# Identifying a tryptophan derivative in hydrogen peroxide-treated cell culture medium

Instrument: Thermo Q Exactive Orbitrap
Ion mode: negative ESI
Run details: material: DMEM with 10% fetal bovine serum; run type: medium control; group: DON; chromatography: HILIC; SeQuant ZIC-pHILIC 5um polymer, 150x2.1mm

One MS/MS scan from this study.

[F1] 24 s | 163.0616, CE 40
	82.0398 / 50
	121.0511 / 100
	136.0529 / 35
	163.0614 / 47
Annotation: The ion is C6H11O5-. Confidence 0.91.
Peak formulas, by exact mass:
- 163.0614 = precursor
- 121.0511 = C4H9O4- loss of C2H2O
